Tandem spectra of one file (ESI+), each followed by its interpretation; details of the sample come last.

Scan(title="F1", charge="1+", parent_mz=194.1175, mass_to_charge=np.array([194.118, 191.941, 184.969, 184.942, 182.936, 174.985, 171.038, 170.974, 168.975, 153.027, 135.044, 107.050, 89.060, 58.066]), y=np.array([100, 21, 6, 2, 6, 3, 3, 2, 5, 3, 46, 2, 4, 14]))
Ion formula C11H16NO2+; adduct and structure open. (p = 0.99). Eluted at 0.1 min.
Peak formulas, by exact mass: 194.118 precursor | 135.044 C8H7O2+ (C3H9N lost) | 107.050 C7H7O+ (C4H9NO lost) | 58.066 C3H8N+
Possible structures for C11H16NO2 [M]+ (probability): (4-carboxyphenyl)methyl-trimethylazanium, C[N+](C)(C)Cc1ccc(C(=O)O)cc1 28% | none of these 72%

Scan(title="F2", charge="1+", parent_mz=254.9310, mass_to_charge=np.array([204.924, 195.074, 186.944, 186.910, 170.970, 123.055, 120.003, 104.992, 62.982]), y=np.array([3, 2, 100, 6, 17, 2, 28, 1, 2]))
No annotation. Eluted at 0.3 min.

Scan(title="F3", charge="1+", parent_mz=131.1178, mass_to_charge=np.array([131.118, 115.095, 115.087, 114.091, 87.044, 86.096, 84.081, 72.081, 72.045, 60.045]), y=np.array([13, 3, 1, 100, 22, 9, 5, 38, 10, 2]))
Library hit: N-acetylputrescine; C6H14N2O; [M+H]+; CC(=O)NCCCCN. Class: Organic acids and derivatives / Carboximidic acids and derivatives. Eluted at 0.3 min.
Peak formulas, by exact mass: 131.118 precursor | 115.087 C5H11N2O+ (CH4 lost) | 114.091 C6H12NO+ (NH3 lost) | 86.096 C5H12N+ (CH3NO lost) | 84.081 C5H10N+ (CH5NO lost) | 72.081 C4H10N+ (piece *CCCCN) | 72.045 C3H6NO+ (C3H9N lost) | 60.045 C2H6NO+ (C4H9N lost)

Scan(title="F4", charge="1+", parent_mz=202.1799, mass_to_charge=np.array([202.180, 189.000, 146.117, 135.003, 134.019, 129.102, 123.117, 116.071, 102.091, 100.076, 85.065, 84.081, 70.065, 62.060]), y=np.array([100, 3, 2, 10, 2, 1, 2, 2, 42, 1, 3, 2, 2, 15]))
Level 3: C11H23NO2 | [M+H]+ | 4-Hydroxy-1-(2-hydroxyethyl)-2,2,6,6-tetramethylpiperidine or isomer | CC1(C)CC(O)CC(C)(C)N1CCO. Eluted at 0.3 min.
Peak formulas, by exact mass: 202.180 precursor | 146.117 C7H16NO2+ (C4H8 lost) | 123.117 C9H15+ (C2H9NO2 lost) | 102.091 C5H12NO+ | 85.065 C5H9O+ | 84.081 C5H10N+ | 62.060 C2H8NO+

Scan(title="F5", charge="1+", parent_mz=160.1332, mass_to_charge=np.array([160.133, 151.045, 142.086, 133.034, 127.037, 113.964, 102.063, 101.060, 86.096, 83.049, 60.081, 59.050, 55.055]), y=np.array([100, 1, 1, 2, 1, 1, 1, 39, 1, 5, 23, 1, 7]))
Ion formula C8H18NO2+; adduct and structure open. (p = 1.00). Eluted at 0.3 min.
Peak formulas, by exact mass: 160.133 precursor | 101.060 C5H9O2+ (C3H9N lost) | 83.049 C5H7O+ (C3H11NO lost) | 60.081 C3H10N+ | 55.055 C4H7+

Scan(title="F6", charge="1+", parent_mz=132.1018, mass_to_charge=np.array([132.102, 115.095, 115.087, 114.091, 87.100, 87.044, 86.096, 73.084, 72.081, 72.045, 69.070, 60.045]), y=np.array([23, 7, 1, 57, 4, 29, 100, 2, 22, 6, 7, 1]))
Likely formula C6H13NO2 ([M+H]+, ion C6H14NO2+). (p = 0.86). Eluted at 0.3 min.
Peak formulas, by exact mass: 132.102 precursor | 114.091 C6H12NO+ (H2O lost) | 87.044 C4H7O2+ (C2H7N lost) | 86.096 C5H12N+ (CH2O2 lost) | 72.081 C4H10N+ (C2H4O2 lost) | 72.045 C3H6NO+ (C3H8O lost) | 69.070 C5H9+ (CH5NO2 lost)

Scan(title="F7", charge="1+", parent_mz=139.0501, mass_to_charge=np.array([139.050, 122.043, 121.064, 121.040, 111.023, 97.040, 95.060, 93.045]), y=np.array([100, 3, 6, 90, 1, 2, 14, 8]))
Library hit: Urocanic acid; C6H6N2O2; [M+H]+; O=C(O)C=Cc1c[nH]cn1. Isomers are not excluded. Compound class: Organoheterocyclic compounds / Azoles. Eluted at 0.4 min.
Peak formulas, by exact mass: 139.050 precursor | 121.040 C6H5N2O+ (H2O lost) | 97.040 C4H5N2O+ (C2H2O lost) | 95.060 C5H7N2+ (CO2 lost) | 93.045 C5H5N2+ (CH2O2 lost)

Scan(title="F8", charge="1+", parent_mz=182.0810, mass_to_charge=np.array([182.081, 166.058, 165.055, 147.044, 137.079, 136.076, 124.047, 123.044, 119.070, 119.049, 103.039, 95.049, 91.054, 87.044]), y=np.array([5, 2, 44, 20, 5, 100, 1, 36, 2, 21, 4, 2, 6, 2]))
Tyrosine, C9H11NO3, [M+H]+, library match (level 2). SMILES NC(Cc1ccc(O)cc1)C(=O)O. Class: Carboxylic acids and derivatives. Eluted at 0.4 min.
Peak formulas, by exact mass: 182.081 precursor | 165.055 C9H9O3+ (NH3 lost) | 147.044 C9H7O2+ (H2O + NH3 lost) | 136.076 C8H10NO+ (CH2O2 lost) | 123.044 C7H7O2+ (C2H5NO lost) | 119.049 C8H7O+ (CH5NO2 lost) | 95.049 C6H7O+ (C3H5NO2 lost) | 91.054 C7H7+ (C2H5NO3 lost)

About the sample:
Species: Homo sapiens
Instrument: Q Exactive
Study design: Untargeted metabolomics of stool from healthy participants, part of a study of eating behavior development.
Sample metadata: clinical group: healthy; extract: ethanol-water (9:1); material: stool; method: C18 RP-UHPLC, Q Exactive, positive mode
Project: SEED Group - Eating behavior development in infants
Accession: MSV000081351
